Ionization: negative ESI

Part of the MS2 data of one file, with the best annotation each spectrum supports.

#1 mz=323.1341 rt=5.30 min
Mz=58.0059 h=32
Mz=59.0138 h=999 ann=C2H3O2-
Mz=71.0138 h=431 ann=C3H3O2-
Mz=72.9930 h=30
Mz=85.0294 h=79 ann=C4H5O2-
Mz=89.0243 h=546 ann=C3H5O3-
Mz=95.0138 h=34
Mz=101.0243 h=302 ann=C4H5O3-
Mz=113.0243 h=189 ann=C5H5O3-
Mz=119.0347 h=254 ann=C4H7O4-
Mz=143.0347 h=21
Mz=161.0455 h=20
Mz=179.0553 h=31
Mz=218.2717 h=22
Mz=323.1343 h=871 ann=C13H23O9- precursor
Interpretation: The ion is C13H23O9-. (p = 1.00)

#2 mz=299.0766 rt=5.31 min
Mz=71.0137 h=23
Mz=93.0344 h=591 ann=C6H5O-
Mz=137.0241 h=999 ann=C7H5O3- loss of C6H10O5
Mz=138.0275 h=37
Interpretation: C13H15O8-; most likely C13H16O8 as [M-H]-. No structure assigned. (p = 1.00).
Possible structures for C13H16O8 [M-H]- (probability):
- Benzoic acid + 1O, O-Hex, O=C(O)c1ccc(OC2OC(CO)C(O)C(O)C2O)cc1: 15%
- not listed: 85%

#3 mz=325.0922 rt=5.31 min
Mz=75.0086 h=412 ann=C2H3O3-
Mz=129.0190 h=83 ann=C5H5O4- loss of C10H12O4
Mz=134.0371 h=22
Mz=135.0448 h=154 ann=C8H7O2- loss of C7H10O6
Mz=165.0400 h=999 ann=C5H9O6- loss of C10H8O2
Mz=166.0433 h=21
Mz=179.0345 h=99 ann=C9H7O4- loss of C6H10O4
Interpretation: C15H17O8-; most likely C15H18O8 as [M-H]-. No structure assigned. (p = 0.98)

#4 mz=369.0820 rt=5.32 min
Mz=57.0345 h=189 ann=C3H5O-
Mz=59.0138 h=108 ann=C2H3O2-
Mz=69.0346 h=70 ann=C4H5O-
Mz=71.0139 h=108 ann=C3H3O2-
Mz=73.0294 h=52 ann=C3H5O2-
Mz=83.0137 h=118 ann=C4H3O2-
Mz=85.0294 h=999 ann=C4H5O2-
Mz=101.0242 h=93 ann=C4H5O3-
Mz=111.0086 h=303 ann=C5H3O3-
Mz=116.9285 h=95
Mz=119.0499 h=93 ann=C8H7O-
Mz=123.0451 h=54 ann=C7H7O2-
Mz=129.0190 h=389 ann=C5H5O4-
Mz=147.0450 h=142 ann=C9H7O2-
Mz=163.0397 h=104 ann=C9H7O3-
Mz=191.0564 h=36
Mz=205.0351 h=329 ann=C7H9O7- loss of C9H8O3
Mz=223.0456 h=737 ann=C7H11O8- loss of C9H6O2
Interpretation: C16H17O10-; most likely C16H18O10 as [M-H]-. No structure assigned. (p = 0.99).
Possible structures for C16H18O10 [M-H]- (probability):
- COC(C(O)C(=O)O)C(O)C(OC(=O)C=Cc1ccc(O)cc1)C(=O)O (in silico): 9%
- COC(C(OC(=O)C=Cc1ccc(O)cc1)C(=O)O)C(O)C(O)C(=O)O (in silico): 4%
- not listed: 87%

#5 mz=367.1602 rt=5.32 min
Mz=57.0344 h=52 ann=C3H5O-
Mz=59.0138 h=416 ann=C2H3O2-
Mz=71.0138 h=633 ann=C3H3O2-
Mz=73.0295 h=356 ann=C3H5O2-
Mz=83.0139 h=137 ann=C4H3O2-
Mz=85.0295 h=398 ann=C4H5O2-
Mz=87.0088 h=38
Mz=89.0244 h=143 ann=C3H5O3-
Mz=95.0141 h=42 ann=C5H3O2-
Mz=97.0296 h=34
Mz=99.0088 h=126 ann=C4H3O3-
Mz=101.0244 h=618 ann=C4H5O3-
Mz=113.0245 h=254 ann=C5H5O3-
Mz=159.0296 h=48 ann=C6H7O5-
Mz=161.0454 h=231 ann=C6H9O5-
Mz=235.1184 h=999 ann=C10H19O6- loss of C5H8O4
Mz=236.1215 h=35
Mz=367.1603 h=798 ann=C15H27O10- precursor
Interpretation: The ion is C15H27O10-. (p = 1.00)

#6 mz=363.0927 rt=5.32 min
Mz=57.0344 h=127 ann=C3H5O-
Mz=59.0138 h=126 ann=C2H3O2-
Mz=71.0138 h=70 ann=C3H3O2-
Mz=83.0137 h=26
Mz=84.0217 h=37
Mz=85.0293 h=999 ann=C4H5O2-
Mz=89.0244 h=24
Mz=101.0241 h=28
Mz=103.0037 h=28
Mz=111.0086 h=54 ann=C5H3O3-
Mz=127.0764 h=32
Mz=129.0190 h=109 ann=C5H5O4-
Mz=147.0294 h=144 ann=C5H7O5-
Mz=173.0085 h=35
Mz=191.0192 h=426 ann=C6H7O7- loss of C8H12O4
Mz=209.0300 h=55 ann=C6H9O8- loss of C8H10O3
Mz=217.0705 h=53 ann=C9H13O6- loss of C5H6O5
Mz=260.9709 h=27
Interpretation: C14H19O11-; most likely C14H20O11 as [M-H]-. No structure assigned. (p = 0.98)

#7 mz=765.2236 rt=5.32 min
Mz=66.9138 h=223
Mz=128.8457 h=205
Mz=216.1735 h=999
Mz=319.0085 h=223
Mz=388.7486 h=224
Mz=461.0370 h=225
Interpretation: No confident match or formula.

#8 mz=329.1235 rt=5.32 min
Mz=71.0138 h=28 ann=C3H3O2-
Mz=113.0238 h=22 ann=C5H5O3-
Mz=123.0449 h=142
Mz=151.0397 h=999 ann=C8H7O3- loss of C7H14O5
Mz=152.0470 h=64
Mz=161.0452 h=21 ann=C6H9O5- loss of C9H12O3
Mz=165.0551 h=46
Mz=166.0631 h=560 ann=C9H10O3-•
Mz=167.0337 h=40
Mz=167.0706 h=106 ann=C9H11O3- loss of C6H10O5
Mz=209.0823 h=29 ann=C11H13O4- loss of C4H8O4
Interpretation: Level 3: related to the [M-H]- ion of 2-(hydroxymethyl)-6-(4-hydroxy-2-methyl-5-propan-2-ylphenoxy)oxane-3,4,5-triol, Cc1cc(O)c(C(C)C)cc1OC1OC(CO)C(O)C(O)C1O, with +O -CH2 (+1.9793 Da). (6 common, 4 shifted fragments) That gives C15H22O8 ([M-H]-). The scaffold is a hypothesis.

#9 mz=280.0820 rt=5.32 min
Mz=50.0436 h=83
Mz=84.0089 h=132 ann=C3H2NO2- loss of C10H12O4
Mz=104.0353 h=831 ann=C3H6NO3- loss of C10H8O3
Mz=130.0143 h=445 ann=C4H4NO4- loss of C9H10O2
Mz=134.0372 h=554 ann=C8H6O2-•
Mz=135.0446 h=175 ann=C8H7O2- loss of C5H7NO4
Mz=140.8186 h=92
Mz=148.0525 h=102 ann=C9H8O2-•
Mz=149.0608 h=459 ann=C9H9O2- loss of C4H5NO4
Mz=160.0161 h=363
Mz=175.0399 h=999 ann=C10H7O3- loss of C3H7NO3
Mz=192.0656 h=117 ann=C10H10NO3- loss of C3H4O3
Mz=280.0834 h=909 ann=C13H14NO6- precursor
Interpretation: C13H14NO6-; most likely C13H15NO6 as [M-H]-. No structure assigned. (p = 0.79)

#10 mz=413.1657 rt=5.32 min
Mz=59.0137 h=197 ann=C2H3O2-
Mz=71.0138 h=303 ann=C3H3O2-
Mz=73.0293 h=144 ann=C3H5O2-
Mz=83.0138 h=57 ann=C4H3O2-
Mz=85.0294 h=160 ann=C4H5O2-
Mz=89.0243 h=76 ann=C3H5O3-
Mz=99.0087 h=87 ann=C4H3O3-
Mz=101.0242 h=272 ann=C4H5O3-
Mz=113.0244 h=116 ann=C5H5O3-
Mz=135.0450 h=78
Mz=161.0241 h=46
Mz=161.0461 h=95 ann=C6H9O5-
Mz=179.0346 h=47
Mz=235.1184 h=505 ann=C10H19O6- loss of C6H10O6
Mz=267.0716 h=158
Mz=311.0962 h=46
Mz=367.1602 h=999 ann=C15H27O10- loss of CH2O2
Mz=368.1646 h=52
Interpretation: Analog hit: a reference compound | C=CC(C)(C)OC1OC(COC2OCC(O)(CO)C2O)C(O)C(O)C1O | [M+HCOO]- | delta -12.0000 | -C. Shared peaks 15, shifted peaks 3. Ion C16H29O12-, neutral C15H28O10. The link is tentative.

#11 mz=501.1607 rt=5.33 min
Mz=59.0136 h=57 ann=C2H3O2-
Mz=71.0137 h=65 ann=C3H3O2-
Mz=78.9589 h=319
Mz=96.9695 h=62
Mz=99.9256 h=157
Mz=101.0240 h=44 ann=C4H5O3-
Mz=115.9202 h=200
Mz=116.9282 h=449
Mz=133.0292 h=176 ann=C8H5O2-
Mz=134.0370 h=128 ann=C8H6O2-•
Mz=135.0448 h=999 ann=C8H7O2-
Mz=161.0240 h=608 ann=C9H5O3-
Mz=179.0346 h=637 ann=C9H7O4-
Mz=193.0505 h=57 ann=C10H9O4-
Mz=207.1036 h=133
Mz=217.1712 h=56
Mz=357.0880 h=145
Mz=501.1613 h=641 ann=C22H29O13- precursor
Interpretation: C22H29O13-; most likely C22H30O13 as [M-H]-. No structure assigned. (p = 0.94)

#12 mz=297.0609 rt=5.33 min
Mz=59.0137 h=40 ann=C2H3O2-
Mz=72.9930 h=173 ann=C2HO3-
Mz=79.0553 h=41 ann=C6H7-
Mz=81.0345 h=31
Mz=89.0243 h=27
Mz=107.0499 h=26
Mz=123.0450 h=615 ann=C7H7O2- loss of C6H6O6
Mz=135.0450 h=501 ann=C8H7O2- loss of C5H6O6
Mz=135.0813 h=190 ann=C9H11O- loss of C4H2O7
Mz=137.0240 h=35
Mz=147.0817 h=42 ann=C10H11O- loss of C3H2O7
Mz=152.0478 h=29
Mz=179.0711 h=999 ann=C10H11O3- loss of C3H2O5
Mz=180.0746 h=47
Mz=191.0712 h=465 ann=C11H11O3- loss of C2H2O5
Mz=235.0609 h=232 ann=C12H11O5- loss of CH2O3
Mz=253.0712 h=59 ann=C12H13O6- loss of CO2
Mz=297.0603 h=48 ann=C13H13O8- precursor
Interpretation: C13H13O8-; most likely C13H14O8 as [M-H]-. No structure assigned. (p = 0.99)
